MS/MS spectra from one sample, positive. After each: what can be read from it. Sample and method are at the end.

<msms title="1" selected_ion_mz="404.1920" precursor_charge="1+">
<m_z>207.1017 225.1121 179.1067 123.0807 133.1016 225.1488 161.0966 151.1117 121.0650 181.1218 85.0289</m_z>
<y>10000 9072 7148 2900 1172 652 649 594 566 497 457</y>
<assignment>"C12H15O3+" "C12H17O4+" "C11H15O2+" "C8H11O+" "C10H13+" "C13H21O3+" "C11H13O+" "C10H15O+" "C8H9O+" "C11H17O2+" "C4H5O2+"</assignment>
</msms>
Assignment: Ion C18H30NO9+, likely [M+NH4]+ of C18H26O9; structure open. Observed at 277 s.

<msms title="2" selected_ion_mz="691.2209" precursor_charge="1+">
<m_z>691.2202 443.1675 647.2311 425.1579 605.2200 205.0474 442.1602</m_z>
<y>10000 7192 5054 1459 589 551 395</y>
<assignment>"precursor" "C22H28NaO8+" "C30H40NaO14+ loss of CO2" "C22H26NaO7+" "C28H38NaO13+ loss of C3H2O3" "C9H10NaO4+" ""</assignment>
</msms>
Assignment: Ion C31H40NaO16+, likely [M+Na]+ of C31H40O16; structure open. Observed at 276 s.

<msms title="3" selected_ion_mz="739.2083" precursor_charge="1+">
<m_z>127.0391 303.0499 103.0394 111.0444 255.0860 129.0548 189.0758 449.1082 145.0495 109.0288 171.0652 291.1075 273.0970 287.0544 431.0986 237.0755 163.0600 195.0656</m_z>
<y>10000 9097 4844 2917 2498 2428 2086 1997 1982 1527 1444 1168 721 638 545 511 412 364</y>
<assignment>"C6H7O3+" "C15H11O7+" "C4H7O3+" "C6H7O2+" "C12H15O6+" "C6H9O3+" "C8H13O5+" "C21H21O11+" "C6H9O4+" "C6H5O2+" "C8H11O4+" "C12H19O8+" "C12H17O7+" "C15H11O6+" "C21H19O10+" "C12H13O5+" "C6H11O5+" ""</assignment>
</msms>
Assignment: Ion C33H39O19+, likely [M+H]+ of C33H38O19; structure open. Class: Flavonoids. Observed at 277 s.

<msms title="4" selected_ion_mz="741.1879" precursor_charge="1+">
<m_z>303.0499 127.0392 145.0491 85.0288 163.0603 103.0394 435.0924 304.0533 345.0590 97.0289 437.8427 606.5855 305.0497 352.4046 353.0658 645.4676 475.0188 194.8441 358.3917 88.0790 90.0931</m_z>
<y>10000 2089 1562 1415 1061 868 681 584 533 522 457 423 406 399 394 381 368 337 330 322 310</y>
<assignment>"C15H11O7+" "C6H7O3+" "C6H9O4+" "C4H5O2+" "C6H11O5+" "C4H7O3+" "C20H19O11+" "" "" "C5H5O2+" "" "" "C11H13O10+" "" "" "" "" "" "" "" ""</assignment>
</msms>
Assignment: Ion C32H37O20+, likely [M+H]+ of C32H36O20; structure open. Class: Flavonoids. Observed at 279 s.

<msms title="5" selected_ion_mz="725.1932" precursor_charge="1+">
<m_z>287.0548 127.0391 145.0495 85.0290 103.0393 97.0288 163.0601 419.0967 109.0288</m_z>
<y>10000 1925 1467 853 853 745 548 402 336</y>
<assignment>"C15H11O6+" "C6H7O3+" "C6H9O4+" "C4H5O2+" "" "C5H5O2+" "C6H11O5+" "" "C6H5O2+"</assignment>
</msms>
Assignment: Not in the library, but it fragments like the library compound (O=c1c(OC2OC(CO)C(O)C(OC3OC(CO)C(O)C(O)C3OC3OCC(O)C(O)C3O)C2O)c(-c2ccc(O)cc2)oc2cc(O)cc(O)c12) offset by -18.0106 = -H2O. That gives C32H37O19+. Likely change: water lost: an anhydro form, or an in-source dehydration ion of the same compound. The formula is firmer than the structure. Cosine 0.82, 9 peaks. Observed at 279 s.

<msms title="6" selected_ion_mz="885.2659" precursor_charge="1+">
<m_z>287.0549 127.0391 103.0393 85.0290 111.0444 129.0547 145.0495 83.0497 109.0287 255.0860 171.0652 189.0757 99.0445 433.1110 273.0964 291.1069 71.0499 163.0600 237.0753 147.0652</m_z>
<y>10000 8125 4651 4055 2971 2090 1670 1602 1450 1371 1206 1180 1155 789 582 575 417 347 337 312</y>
<assignment>"C15H11O6+" "C6H7O3+" "C4H7O3+" "C4H5O2+" "C6H7O2+" "C6H9O3+" "C6H9O4+" "C5H7O+" "C6H5O2+" "C12H15O6+" "C8H11O4+" "C8H13O5+" "C5H7O2+" "" "C12H17O7+" "C12H19O8+" "C4H7O+" "" "" ""</assignment>
</msms>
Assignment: Composition C39H49O23+; not identified further. Observed at 274 s.

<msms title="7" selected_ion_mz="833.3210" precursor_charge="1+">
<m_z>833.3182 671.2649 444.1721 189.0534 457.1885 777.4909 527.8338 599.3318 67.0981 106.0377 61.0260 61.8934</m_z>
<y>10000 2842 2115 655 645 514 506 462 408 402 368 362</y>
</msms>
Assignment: Unknown. Observed at 279 s.

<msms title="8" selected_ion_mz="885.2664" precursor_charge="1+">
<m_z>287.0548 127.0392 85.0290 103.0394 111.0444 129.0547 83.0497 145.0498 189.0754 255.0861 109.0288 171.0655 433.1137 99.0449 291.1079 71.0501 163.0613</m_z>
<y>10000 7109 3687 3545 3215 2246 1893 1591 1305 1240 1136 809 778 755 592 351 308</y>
<assignment>"C15H11O6+" "C6H7O3+" "C4H5O2+" "C4H7O3+" "C6H7O2+" "C6H9O3+" "C5H7O+" "C6H9O4+" "C8H13O5+" "C12H15O6+" "C6H5O2+" "C8H11O4+" "C21H21O10+" "C5H7O2+" "C12H19O8+" "" ""</assignment>
</msms>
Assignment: Composition C39H49O23+; not identified further. Observed at 275 s.

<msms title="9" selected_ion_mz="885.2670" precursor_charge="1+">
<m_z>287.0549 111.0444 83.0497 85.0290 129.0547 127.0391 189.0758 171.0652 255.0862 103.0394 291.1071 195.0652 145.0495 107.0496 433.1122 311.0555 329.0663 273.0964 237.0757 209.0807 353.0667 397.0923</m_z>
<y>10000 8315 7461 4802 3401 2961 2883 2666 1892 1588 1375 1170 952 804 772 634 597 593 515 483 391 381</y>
<assignment>"C15H11O6+" "C6H7O2+" "C5H7O+" "C4H5O2+" "C6H9O3+" "C6H7O3+" "C8H13O5+" "C8H11O4+" "C12H15O6+" "C4H7O3+" "C12H19O8+" "C10H11O4+" "C6H9O4+" "C7H7O+" "C21H21O10+" "C17H11O6+" "C17H13O7+" "C12H17O7+" "C12H13O5+" "C11H13O4+" "" ""</assignment>
</msms>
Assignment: Ion C39H49O23+, likely [M+H]+ of C39H48O23; structure open. Observed at 271 s.

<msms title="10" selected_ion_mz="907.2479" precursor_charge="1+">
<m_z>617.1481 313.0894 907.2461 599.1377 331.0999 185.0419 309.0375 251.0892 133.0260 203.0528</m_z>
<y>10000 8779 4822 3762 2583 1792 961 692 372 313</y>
<assignment>"C27H30NaO15+" "C12H18NaO8+" "precursor" "C27H28NaO14+" "C12H20NaO9+" "C6H10NaO5+" "C15H10NaO6+" "C11H16NaO5+" "" ""</assignment>
</msms>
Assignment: Ion C39H48NaO23+, likely [M+Na]+ of C39H48O23; structure open. Class: Flavonoids. Observed at 272 s.

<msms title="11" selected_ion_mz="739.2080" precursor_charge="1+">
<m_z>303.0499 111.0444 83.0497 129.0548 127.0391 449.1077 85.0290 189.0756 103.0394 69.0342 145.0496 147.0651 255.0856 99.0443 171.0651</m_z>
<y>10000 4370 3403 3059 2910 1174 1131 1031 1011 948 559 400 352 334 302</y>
<assignment>"C15H11O7+" "C6H7O2+" "C5H7O+" "C6H9O3+" "C6H7O3+" "C21H21O11+" "C4H5O2+" "C8H13O5+" "C4H7O3+" "C4H5O+" "C6H9O4+" "C6H11O4+" "" "" ""</assignment>
</msms>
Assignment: Ion C33H39O19+, likely [M+H]+ of C33H38O19; structure open. Class: Flavonoids. Observed at 275 s.

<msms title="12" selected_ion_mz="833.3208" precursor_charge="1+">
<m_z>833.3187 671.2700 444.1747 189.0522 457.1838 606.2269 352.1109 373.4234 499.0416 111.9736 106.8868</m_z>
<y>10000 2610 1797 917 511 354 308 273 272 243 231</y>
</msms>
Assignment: No annotation. Observed at 278 s.

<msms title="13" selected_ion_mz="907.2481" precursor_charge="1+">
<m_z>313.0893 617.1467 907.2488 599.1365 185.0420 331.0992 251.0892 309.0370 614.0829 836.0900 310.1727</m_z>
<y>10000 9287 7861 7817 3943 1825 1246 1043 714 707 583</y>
<assignment>"C12H18NaO8+" "C27H30NaO15+" "precursor" "C27H28NaO14+" "C6H10NaO5+" "" "C11H16NaO5+" "C15H10NaO6+" "" "" ""</assignment>
</msms>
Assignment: Ion C39H48NaO23+, likely [M+Na]+ of C39H48O23; structure open. Class: Flavonoids. Observed at 274 s.

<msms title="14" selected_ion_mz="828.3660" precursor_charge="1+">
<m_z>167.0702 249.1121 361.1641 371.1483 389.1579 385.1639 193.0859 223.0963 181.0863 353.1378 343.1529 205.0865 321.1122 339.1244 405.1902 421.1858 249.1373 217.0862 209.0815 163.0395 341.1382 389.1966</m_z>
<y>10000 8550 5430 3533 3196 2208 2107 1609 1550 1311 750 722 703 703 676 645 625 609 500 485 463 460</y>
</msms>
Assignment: No annotation. Observed at 278 s.

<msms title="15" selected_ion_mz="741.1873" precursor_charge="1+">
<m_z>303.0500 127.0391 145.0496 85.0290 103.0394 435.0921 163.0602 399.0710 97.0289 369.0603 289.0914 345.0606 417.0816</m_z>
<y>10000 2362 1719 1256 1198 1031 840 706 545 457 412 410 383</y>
<assignment>"C15H11O7+" "C6H7O3+" "C6H9O4+" "C4H5O2+" "C4H7O3+" "C20H19O11+" "C6H11O5+" "C20H15O9+" "C5H5O2+" "C19H13O8+" "C12H17O8+" "C17H13O8+" ""</assignment>
</msms>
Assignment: Ion C32H37O20+, likely [M+H]+ of C32H36O20; structure open. Class: Flavonoids. Observed at 277 s.

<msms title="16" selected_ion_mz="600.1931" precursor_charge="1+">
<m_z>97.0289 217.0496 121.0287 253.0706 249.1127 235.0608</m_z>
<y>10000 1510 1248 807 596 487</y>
<assignment>"C5H5O2+" "C12H9O4+" "C7H5O2+" "C12H13O6+" "C14H17O4+" "C12H11O5+"</assignment>
</msms>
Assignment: Ion C26H34NO15+, likely [M+NH4]+ of C26H30O15; structure open. Observed at 277 s.

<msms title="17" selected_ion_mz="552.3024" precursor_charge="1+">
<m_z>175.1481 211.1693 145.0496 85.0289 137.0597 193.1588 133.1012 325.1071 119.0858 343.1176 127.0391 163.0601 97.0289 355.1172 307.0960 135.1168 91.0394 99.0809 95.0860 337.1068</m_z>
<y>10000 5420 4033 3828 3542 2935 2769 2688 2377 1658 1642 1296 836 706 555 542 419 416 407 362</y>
<assignment>"C13H19+" "C13H23O2+" "C6H9O4+" "C4H5O2+" "C8H9O2+" "C13H21O+" "C10H13+" "" "C9H11+" "" "C6H7O3+" "C6H11O5+" "C5H5O2+" "" "" "C10H15+" "C3H7O3+" "C6H11O+" "C7H11+" ""</assignment>
</msms>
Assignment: Ion C25H46NO12+, likely [M+NH4]+ of C25H42O12; structure open. Observed at 270 s.
Candidates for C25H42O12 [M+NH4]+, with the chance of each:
  3-hydroxy-beta-ionol 3-[glucosyl-(1->6)-glucoside], CC1=C(C=CC(C)O)C(C)(C)CC(OC2OC(COC3OC(CO)C(O)C(O)C3O)C(O)C(O)C2O)C1, p=0.13
  none of these, p=0.87

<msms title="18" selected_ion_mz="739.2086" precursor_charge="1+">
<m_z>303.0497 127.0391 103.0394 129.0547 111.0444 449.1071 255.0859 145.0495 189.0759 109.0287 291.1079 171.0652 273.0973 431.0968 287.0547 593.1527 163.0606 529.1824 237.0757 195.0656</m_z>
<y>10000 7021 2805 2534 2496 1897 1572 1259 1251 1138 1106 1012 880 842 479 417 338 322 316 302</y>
<assignment>"C15H11O7+" "C6H7O3+" "C4H7O3+" "C6H9O3+" "C6H7O2+" "C21H21O11+" "C12H15O6+" "C6H9O4+" "C8H13O5+" "C6H5O2+" "C12H19O8+" "C8H11O4+" "C12H17O7+" "C21H19O10+" "C15H11O6+" "" "" "" "" ""</assignment>
</msms>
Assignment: Ion C33H39O19+, likely [M+H]+ of C33H38O19; structure open. Class: Flavonoids. Observed at 278 s.

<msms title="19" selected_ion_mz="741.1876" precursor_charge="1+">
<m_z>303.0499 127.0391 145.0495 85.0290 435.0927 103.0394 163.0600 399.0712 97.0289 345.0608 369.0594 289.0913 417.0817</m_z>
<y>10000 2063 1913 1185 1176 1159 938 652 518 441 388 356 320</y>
<assignment>"C15H11O7+" "C6H7O3+" "C6H9O4+" "C4H5O2+" "C20H19O11+" "C4H7O3+" "C6H11O5+" "C20H15O9+" "C5H5O2+" "C17H13O8+" "" "" ""</assignment>
</msms>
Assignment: Ion C32H37O20+, likely [M+H]+ of C32H36O20; structure open. Class: Flavonoids. Observed at 278 s.

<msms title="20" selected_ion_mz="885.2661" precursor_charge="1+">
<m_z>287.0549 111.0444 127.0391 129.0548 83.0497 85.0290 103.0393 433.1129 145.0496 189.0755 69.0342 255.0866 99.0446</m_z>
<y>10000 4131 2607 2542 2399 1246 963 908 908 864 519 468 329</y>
<assignment>"C15H11O6+" "C6H7O2+" "C6H7O3+" "C6H9O3+" "C5H7O+" "C4H5O2+" "C4H7O3+" "C21H21O10+" "C6H9O4+" "C8H13O5+" "C4H5O+" "C12H15O6+" ""</assignment>
</msms>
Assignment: Composition C39H49O23+; not identified further. Observed at 273 s.

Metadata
Organism or sample type: Asplenium musifolium
Instrument: Orbitrap Fusion
Material: leaf
Setting: botanical garden, adult live plants
Dataset: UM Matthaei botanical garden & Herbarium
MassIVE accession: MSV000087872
